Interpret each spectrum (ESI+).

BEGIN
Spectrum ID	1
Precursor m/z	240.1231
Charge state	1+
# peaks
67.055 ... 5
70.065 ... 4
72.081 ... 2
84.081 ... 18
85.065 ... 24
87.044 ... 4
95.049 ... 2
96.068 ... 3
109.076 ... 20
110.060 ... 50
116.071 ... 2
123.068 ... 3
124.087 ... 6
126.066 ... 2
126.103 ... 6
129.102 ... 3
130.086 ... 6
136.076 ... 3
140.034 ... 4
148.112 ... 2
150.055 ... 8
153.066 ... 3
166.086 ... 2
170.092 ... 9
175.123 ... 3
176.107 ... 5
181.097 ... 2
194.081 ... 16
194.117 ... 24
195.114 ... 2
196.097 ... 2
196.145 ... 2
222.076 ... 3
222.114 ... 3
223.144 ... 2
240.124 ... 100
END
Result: C12H18NO4+; most likely C12H17NO4 as [M+H]+. No structure assigned. Observed at 0.4 min.
Peak formulas, by exact mass: 67.055: C5H7+; 70.065: C4H8N+; 84.081: C5H10N+; 85.065: C5H9O+; 87.044: C4H7O2+; 95.049: C6H7O+; 110.060: C6H8NO+; 116.071: C5H10NO2+; 130.086: C6H12NO2+; 136.076: C8H10NO+; 140.034: C6H6NO3+; 148.112: C10H14N+ (loss of C2H4O4); 150.055: C8H8NO2+ (loss of C4H10O2); 176.107: C11H14NO+ (loss of CH2O2 + H2O); 194.081: C10H12NO3+ (loss of C2H6O); 194.117: C11H16NO2+ (loss of CH2O2); 240.124: precursor

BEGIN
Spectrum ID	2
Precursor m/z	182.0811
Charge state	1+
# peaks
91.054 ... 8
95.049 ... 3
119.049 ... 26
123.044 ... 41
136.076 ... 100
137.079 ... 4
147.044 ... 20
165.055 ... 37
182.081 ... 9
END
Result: [M+H]+ of Tyrosine (C9H11NO3); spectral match. O=C(O)C(N)Cc1ccc(O)cc1. Observed at 0.3 min.
Peak formulas, by exact mass: 91.054: C7H7+ (loss of C2H5NO3); 95.049: C6H7O+ (loss of C3H5NO2); 119.049: C8H7O+ (loss of CH5NO2); 123.044: C7H7O2+ (loss of C2H5NO); 136.076: C8H10NO+ (loss of CH2O2); 147.044: C9H7O2+ (loss of H2O + NH3); 165.055: C9H9O3+ (loss of NH3); 182.081: precursor

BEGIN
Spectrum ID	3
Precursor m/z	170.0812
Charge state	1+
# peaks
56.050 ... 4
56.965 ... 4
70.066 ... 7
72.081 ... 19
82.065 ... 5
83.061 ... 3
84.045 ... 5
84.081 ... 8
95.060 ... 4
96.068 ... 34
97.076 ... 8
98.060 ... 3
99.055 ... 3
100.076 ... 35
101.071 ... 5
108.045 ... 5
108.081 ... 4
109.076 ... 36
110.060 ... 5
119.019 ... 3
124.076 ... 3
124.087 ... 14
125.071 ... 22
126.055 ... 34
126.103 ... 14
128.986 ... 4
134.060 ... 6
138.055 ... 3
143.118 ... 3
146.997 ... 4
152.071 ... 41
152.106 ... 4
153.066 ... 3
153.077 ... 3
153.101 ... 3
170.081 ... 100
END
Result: Composition C8H12NO3+; not identified further. Observed at 0.3 min.
Peak formulas, by exact mass: 56.050: C3H6N+; 70.066: C4H8N+; 72.081: C4H10N+ (loss of C4H2O3); 82.065: C5H8N+ (loss of C3H4O3); 84.045: C4H6NO+ (loss of C4H6O2); 84.081: C5H10N+ (loss of C3H2O3); 98.060: C5H8NO+ (loss of C3H4O2); 100.076: C5H10NO+ (loss of C3H2O2); 108.045: C6H6NO+ (loss of C2H6O2); 108.081: C7H10N+ (loss of CH2O3); 110.060: C6H8NO+ (loss of C2H4O2); 124.076: C7H10NO+ (loss of CH2O2); 126.055: C6H8NO2+ (loss of C2H4O); 134.060: C8H8NO+ (loss of 2 H2O); 138.055: C7H8NO2+ (loss of CH4O); 152.071: C8H10NO2+ (loss of H2O); 170.081: precursor

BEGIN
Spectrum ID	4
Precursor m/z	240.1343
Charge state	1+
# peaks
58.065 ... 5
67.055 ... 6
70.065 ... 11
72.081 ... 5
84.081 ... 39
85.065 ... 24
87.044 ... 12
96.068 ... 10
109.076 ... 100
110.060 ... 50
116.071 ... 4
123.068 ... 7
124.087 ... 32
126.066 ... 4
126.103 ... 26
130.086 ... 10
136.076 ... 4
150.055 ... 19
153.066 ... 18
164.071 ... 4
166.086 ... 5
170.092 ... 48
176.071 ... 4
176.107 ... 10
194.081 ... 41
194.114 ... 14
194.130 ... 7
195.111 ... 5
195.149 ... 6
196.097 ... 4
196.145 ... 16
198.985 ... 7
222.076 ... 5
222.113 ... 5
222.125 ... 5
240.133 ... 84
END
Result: No confident match or formula. Observed at 0.4 min.

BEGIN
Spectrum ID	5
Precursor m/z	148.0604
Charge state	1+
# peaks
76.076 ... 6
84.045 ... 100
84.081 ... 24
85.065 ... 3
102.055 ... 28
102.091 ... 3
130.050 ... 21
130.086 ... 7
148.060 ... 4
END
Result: Tentative: glutamic acid (C5H9NO4, [M+H]+), NC(CCC(=O)O)C(=O)O, or a close isomer. Observed at 0.3 min.
Peak formulas, by exact mass: 84.045: C4H6NO+ (loss of CH2O2 + H2O); 102.055: C4H8NO2+ (loss of CH2O2); 130.050: C5H8NO3+ (loss of H2O); 148.060: precursor

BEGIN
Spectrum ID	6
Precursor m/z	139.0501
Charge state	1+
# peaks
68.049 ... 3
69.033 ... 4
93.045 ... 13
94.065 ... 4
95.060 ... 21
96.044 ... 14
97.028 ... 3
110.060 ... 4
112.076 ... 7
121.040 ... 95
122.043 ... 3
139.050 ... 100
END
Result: Level 3: C6H6N2O2 | [M+H]+ | Urocanic acid or isomer | O=C(O)C=Cc1c[nH]cn1. Observed at 0.4 min.
Peak formulas, by exact mass: 68.049: C4H6N+ (loss of C2HNO2); 93.045: C5H5N2+ (loss of CH2O2); 95.060: C5H7N2+ (loss of CO2); 121.040: C6H5N2O+ (loss of H2O); 139.050: precursor

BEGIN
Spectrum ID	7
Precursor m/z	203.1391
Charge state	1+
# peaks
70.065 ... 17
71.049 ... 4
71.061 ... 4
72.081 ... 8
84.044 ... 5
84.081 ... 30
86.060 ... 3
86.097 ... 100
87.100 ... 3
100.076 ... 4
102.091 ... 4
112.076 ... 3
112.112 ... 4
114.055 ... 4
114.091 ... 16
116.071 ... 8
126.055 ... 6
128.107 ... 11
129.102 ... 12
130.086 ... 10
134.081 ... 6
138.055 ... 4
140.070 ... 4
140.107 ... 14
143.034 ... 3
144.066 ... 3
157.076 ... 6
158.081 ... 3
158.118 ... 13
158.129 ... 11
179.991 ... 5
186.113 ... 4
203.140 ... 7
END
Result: Composition C9H19N2O3+; not identified further. Observed at 0.4 min.
Peak formulas, by exact mass: 70.065: C4H8N+; 71.049: C4H7O+; 71.061: C3H7N2+; 72.081: C4H10N+; 84.044: C4H6NO+; 84.081: C5H10N+; 86.097: C5H12N+; 112.112: C7H14N+ (loss of C2H5NO3); 114.055: C5H8NO2+ (loss of C4H11NO); 114.091: C6H12NO+ (loss of C3H7NO2); 116.071: C5H10NO2+ (loss of C4H9NO); 126.055: C6H8NO2+ (loss of C3H11NO); 128.107: C7H14NO+ (loss of C2H5NO2); 129.102: C6H13N2O+ (loss of C3H6O2); 130.086: C6H12NO2+ (loss of C3H7NO); 134.081: C5H12NO3+ (loss of C4H7N); 140.070: C7H10NO2+ (loss of C2H9NO); 140.107: C8H14NO+ (loss of CH5NO2); 158.118: C8H16NO2+ (loss of CH3NO); 186.113: C9H16NO3+ (loss of NH3); 203.140: precursor

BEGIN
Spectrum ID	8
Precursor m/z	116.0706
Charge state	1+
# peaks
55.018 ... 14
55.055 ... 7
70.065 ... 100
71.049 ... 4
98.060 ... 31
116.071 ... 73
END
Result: Composition C5H10NO2+; not identified further. Observed at 0.3 min.
Peak formulas, by exact mass: 55.018: C3H3O+ (loss of C2H7NO); 55.055: C4H7+ (loss of CH3NO2); 70.065: C4H8N+ (loss of CH2O2); 71.049: C4H7O+ (loss of CH3NO); 98.060: C5H8NO+ (loss of H2O); 116.071: precursor

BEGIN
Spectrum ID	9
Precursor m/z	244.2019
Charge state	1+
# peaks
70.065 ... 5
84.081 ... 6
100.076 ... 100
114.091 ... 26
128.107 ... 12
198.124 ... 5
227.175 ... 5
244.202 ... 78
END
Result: C12H26N3O2+; most likely C12H25N3O2 as [M+H]+. No structure assigned. Observed at 0.4 min.
Chance of each structure for C12H25N3O2 [M+H]+: CCC(=O)NCCCCNCCCNC(C)=O (in silico), p=0.17; CCC(=O)NCCCNCCCCNC(C)=O (in silico), p=0.04; something else, p=0.79
Peak formulas, by exact mass: 70.065: C4H8N+; 84.081: C5H10N+; 100.076: C5H10NO+; 114.091: C6H12NO+; 128.107: C7H14NO+; 227.175: C12H23N2O2+ (loss of NH3); 244.202: precursor

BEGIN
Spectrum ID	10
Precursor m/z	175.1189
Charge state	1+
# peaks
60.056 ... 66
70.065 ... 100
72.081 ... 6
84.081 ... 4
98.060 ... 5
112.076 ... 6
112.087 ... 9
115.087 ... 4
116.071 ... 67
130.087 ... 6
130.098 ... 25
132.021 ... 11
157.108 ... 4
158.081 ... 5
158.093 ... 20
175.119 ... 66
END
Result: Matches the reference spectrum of Arginine. Formula C6H14N4O2, ion [M+H]+, structure NC(=N)NCCCC(N)C(=O)O. Observed at 0.2 min.
Peak formulas, by exact mass: 70.065: C4H8N+; 72.081: C4H10N+; 98.060: C5H8NO+ (loss of CH7N3O); 112.087: C5H10N3+ (loss of CH5NO2); 115.087: C5H11N2O+ (loss of CH4N2O); 116.071: C5H10NO2+ (*CCCC(N)C(=O)O); 130.098: C5H12N3O+ (loss of CH3NO); 157.108: C6H13N4O+ (loss of H2O); 158.093: C6H12N3O2+ (loss of NH3); 175.119: precursor

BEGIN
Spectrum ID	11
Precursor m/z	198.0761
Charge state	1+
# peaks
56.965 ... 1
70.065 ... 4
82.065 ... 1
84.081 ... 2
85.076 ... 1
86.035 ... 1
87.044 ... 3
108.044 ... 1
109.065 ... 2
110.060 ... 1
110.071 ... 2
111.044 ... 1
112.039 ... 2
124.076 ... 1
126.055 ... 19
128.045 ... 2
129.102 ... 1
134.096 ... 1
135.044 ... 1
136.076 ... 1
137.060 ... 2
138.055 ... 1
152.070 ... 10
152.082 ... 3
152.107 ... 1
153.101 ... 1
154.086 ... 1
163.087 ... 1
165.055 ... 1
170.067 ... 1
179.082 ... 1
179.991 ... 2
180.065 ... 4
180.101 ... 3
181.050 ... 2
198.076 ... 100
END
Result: C9H12NO4+; most likely C9H11NO4 as [M+H]+. No structure assigned. Observed at 0.4 min.
Chance of each structure for C9H11NO4 [M+H]+: dopa, NC(Cc1ccc(O)c(O)c1)C(=O)O, p=0.08; O=C1C(O)CC2OCC3=CCOC3N12, p=0.04; something else, p=0.88
Peak formulas, by exact mass: 70.065: C4H8N+; 82.065: C5H8N+; 84.081: C5H10N+; 87.044: C4H7O2+; 108.044: C6H6NO+ (loss of C3H6O3); 109.065: C7H9O+ (loss of C2H3NO3); 110.060: C6H8NO+ (loss of C3H4O3); 111.044: C6H7O2+ (loss of C3H5NO2); 112.039: C5H6NO2+ (loss of C4H6O2); 124.076: C7H10NO+ (loss of C2H2O3); 126.055: C6H8NO2+ (loss of C3H4O2); 135.044: C8H7O2+ (loss of CH5NO2); 136.076: C8H10NO+ (loss of CH2O3); 137.060: C8H9O2+ (loss of CH3NO2); 138.055: C7H8NO2+ (loss of C2H4O2); 152.070: C8H10NO2+ (loss of CH2O2); 154.086: C8H12NO2+ (loss of CO2); 180.065: C9H10NO3+ (loss of H2O); 181.050: C9H9O4+ (loss of NH3); 198.076: precursor

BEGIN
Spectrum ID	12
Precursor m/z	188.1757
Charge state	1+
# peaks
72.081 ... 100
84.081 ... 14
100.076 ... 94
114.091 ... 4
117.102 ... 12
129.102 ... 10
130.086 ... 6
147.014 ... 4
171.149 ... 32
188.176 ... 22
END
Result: Neutral formula C9H21N3O ([M+H]+); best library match N1-Acetylspermidine, SMILES CC(=O)NCCCNCCCCN. Observed at 0.2 min.
Peak formulas, by exact mass: 72.081: C4H10N+ (*CCCCN); 84.081: C5H10N+; 100.076: C5H10NO+ (*CCCNC(C)=O); 114.091: C6H12NO+ (loss of C3H10N2); 117.102: C5H13N2O+ (*NCCCNC(C)=O); 129.102: C6H13N2O+ (*CNCCCNC(C)=O); 171.149: C9H19N2O+ (loss of NH3); 188.176: precursor

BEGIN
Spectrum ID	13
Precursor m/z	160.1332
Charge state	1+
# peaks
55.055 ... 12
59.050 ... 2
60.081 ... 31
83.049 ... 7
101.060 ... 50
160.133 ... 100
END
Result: Composition C8H18NO2+; not identified further. Observed at 0.3 min.
Peak formulas, by exact mass: 55.055: C4H7+; 59.050: C3H7O+; 60.081: C3H10N+; 83.049: C5H7O+ (loss of C3H11NO); 101.060: C5H9O2+ (loss of C3H9N); 160.133: precursor

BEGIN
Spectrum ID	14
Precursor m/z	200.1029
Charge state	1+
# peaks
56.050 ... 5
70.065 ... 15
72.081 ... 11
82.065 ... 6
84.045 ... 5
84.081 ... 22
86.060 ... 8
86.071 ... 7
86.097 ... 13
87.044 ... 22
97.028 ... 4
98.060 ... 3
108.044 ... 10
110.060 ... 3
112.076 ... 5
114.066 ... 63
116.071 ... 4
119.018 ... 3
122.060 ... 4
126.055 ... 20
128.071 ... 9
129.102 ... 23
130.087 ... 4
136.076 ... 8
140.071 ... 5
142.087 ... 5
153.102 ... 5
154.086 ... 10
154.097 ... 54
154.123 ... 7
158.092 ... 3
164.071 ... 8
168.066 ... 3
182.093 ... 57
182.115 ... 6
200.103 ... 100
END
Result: C8H14N3O3+; most likely C8H13N3O3 as [M+H]+. No structure assigned. Observed at 0.4 min.
Peak formulas, by exact mass: 56.050: C3H6N+; 70.065: C4H8N+; 72.081: C4H10N+; 82.065: C5H8N+; 84.045: C4H6NO+; 84.081: C5H10N+; 86.060: C4H8NO+; 86.071: C3H8N3+; 86.097: C5H12N+; 87.044: C4H7O2+; 97.028: C5H5O2+; 98.060: C5H8NO+; 108.044: C6H6NO+ (loss of C2H8N2O2); 110.060: C6H8NO+ (loss of C2H6N2O2); 112.076: C6H10NO+ (loss of C2H4N2O2); 114.066: C4H8N3O+ (loss of C4H6O2); 122.060: C7H8NO+ (loss of CH6N2O2); 126.055: C6H8NO2+ (loss of C2H6N2O); 128.071: C6H10NO2+ (loss of C2H4N2O); 129.102: C6H13N2O+ (loss of C2HNO2); 130.087: C6H12NO2+ (loss of C2H2N2O); 140.071: C7H10NO2+ (loss of CH4N2O); 142.087: C7H12NO2+ (loss of CH2N2O); 154.097: C7H12N3O+ (loss of CH2O2); 158.092: C6H12N3O2+ (loss of C2H2O); 182.093: C8H12N3O2+ (loss of H2O); 200.103: precursor

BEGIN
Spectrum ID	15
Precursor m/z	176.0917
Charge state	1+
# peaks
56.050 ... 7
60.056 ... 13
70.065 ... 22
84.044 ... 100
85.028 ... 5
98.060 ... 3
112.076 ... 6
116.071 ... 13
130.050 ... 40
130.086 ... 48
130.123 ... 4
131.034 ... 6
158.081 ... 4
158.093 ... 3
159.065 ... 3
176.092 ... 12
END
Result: C7H14NO4+; most likely C7H13NO4 as [M+H]+. No structure assigned. Observed at 0.4 min.
Peak formulas, by exact mass: 56.050: C3H6N+; 70.065: C4H8N+; 84.044: C4H6NO+ (loss of C3H8O3); 85.028: C4H5O2+ (loss of C3H9NO2); 112.076: C6H10NO+ (loss of CH2O2 + H2O); 116.071: C5H10NO2+ (loss of C2H4O2); 130.050: C5H8NO3+ (loss of C2H6O); 130.086: C6H12NO2+ (loss of CH2O2); 131.034: C5H7O4+ (loss of C2H7N); 176.092: precursor

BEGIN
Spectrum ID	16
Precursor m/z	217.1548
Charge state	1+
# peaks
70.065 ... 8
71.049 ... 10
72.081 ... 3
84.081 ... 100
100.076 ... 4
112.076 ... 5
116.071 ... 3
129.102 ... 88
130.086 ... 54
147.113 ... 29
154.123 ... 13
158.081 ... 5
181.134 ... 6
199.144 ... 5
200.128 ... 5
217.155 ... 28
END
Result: Lys-C4:0, C10H20N2O3, [M+H]+, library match (level 2). SMILES CCCC(=O)NC(CCCCN)C(=O)O Ambiguous: C4:0 N-Acyl Lysine (CCCC(=O)NCCCCC(N)C(=O)O) fits too. Observed at 0.4 min.
Peak formulas, by exact mass: 70.065: C4H8N+; 71.049: C4H7O+; 72.081: C4H10N+; 84.081: C5H10N+; 112.076: C6H10NO+; 116.071: C5H10NO2+; 129.102: C6H13N2O+ (loss of C4H8O2); 130.086: C6H12NO2+ (loss of C4H9NO); 147.113: C6H15N2O2+ (loss of C4H6O); 154.123: C9H16NO+ (loss of CH5NO2); 181.134: C10H17N2O+ (loss of 2 H2O); 199.144: C10H19N2O2+ (loss of H2O); 200.128: C10H18NO3+ (loss of NH3); 217.155: precursor

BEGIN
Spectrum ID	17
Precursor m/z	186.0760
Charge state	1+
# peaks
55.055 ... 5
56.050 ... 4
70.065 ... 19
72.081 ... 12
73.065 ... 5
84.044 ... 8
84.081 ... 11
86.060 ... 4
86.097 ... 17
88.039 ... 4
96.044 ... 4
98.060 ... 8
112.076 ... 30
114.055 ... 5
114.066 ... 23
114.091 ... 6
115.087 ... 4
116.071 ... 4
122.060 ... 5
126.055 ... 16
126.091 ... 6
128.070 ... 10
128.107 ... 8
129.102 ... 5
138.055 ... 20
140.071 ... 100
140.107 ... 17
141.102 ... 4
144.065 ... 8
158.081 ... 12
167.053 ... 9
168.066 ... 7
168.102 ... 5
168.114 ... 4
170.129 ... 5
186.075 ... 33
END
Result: Composition C8H12NO4+; not identified further. Observed at 0.4 min.
Peak formulas, by exact mass: 55.055: C4H7+; 56.050: C3H6N+; 70.065: C4H8N+; 72.081: C4H10N+; 73.065: C4H9O+; 84.044: C4H6NO+; 84.081: C5H10N+; 86.097: C5H12N+ (loss of C3O4); 96.044: C5H6NO+ (loss of C3H6O3); 98.060: C5H8NO+ (loss of C3H4O3); 112.076: C6H10NO+ (loss of C2H2O3); 114.055: C5H8NO2+ (loss of C3H4O2); 114.091: C6H12NO+ (loss of C2O3); 122.060: C7H8NO+ (loss of CH2O2 + H2O); 126.055: C6H8NO2+ (loss of C2H4O2); 128.070: C6H10NO2+ (loss of C2H2O2); 138.055: C7H8NO2+ (loss of CH4O2); 140.071: C7H10NO2+ (loss of CH2O2); 144.065: C6H10NO3+ (loss of C2H2O); 158.081: C7H12NO3+ (loss of CO); 168.066: C8H10NO3+ (loss of H2O); 186.075: precursor

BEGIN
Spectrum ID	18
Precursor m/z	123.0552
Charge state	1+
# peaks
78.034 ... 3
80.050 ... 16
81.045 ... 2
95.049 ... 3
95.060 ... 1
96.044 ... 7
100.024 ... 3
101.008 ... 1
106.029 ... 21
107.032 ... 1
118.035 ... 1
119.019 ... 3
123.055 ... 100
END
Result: Composition C6H7N2O+; not identified further. Observed at 0.3 min.
Peak formulas, by exact mass: 78.034: C5H4N+ (loss of CH3NO); 80.050: C5H6N+ (loss of HNCO); 81.045: C4H5N2+ (loss of C2H2O); 95.060: C5H7N2+ (loss of CO); 96.044: C5H6NO+ (loss of HCN); 106.029: C6H4NO+ (loss of NH3); 123.055: precursor

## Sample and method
Organism or sample type: Homo sapiens
Mass spectrometer: Q Exactive
Treatment: sleep restriction/sleep loss
Material: stool
Extract: ethanol-water (9:1)
Time: visit 1
Method: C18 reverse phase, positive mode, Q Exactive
Data set: ONR Primary - Stool
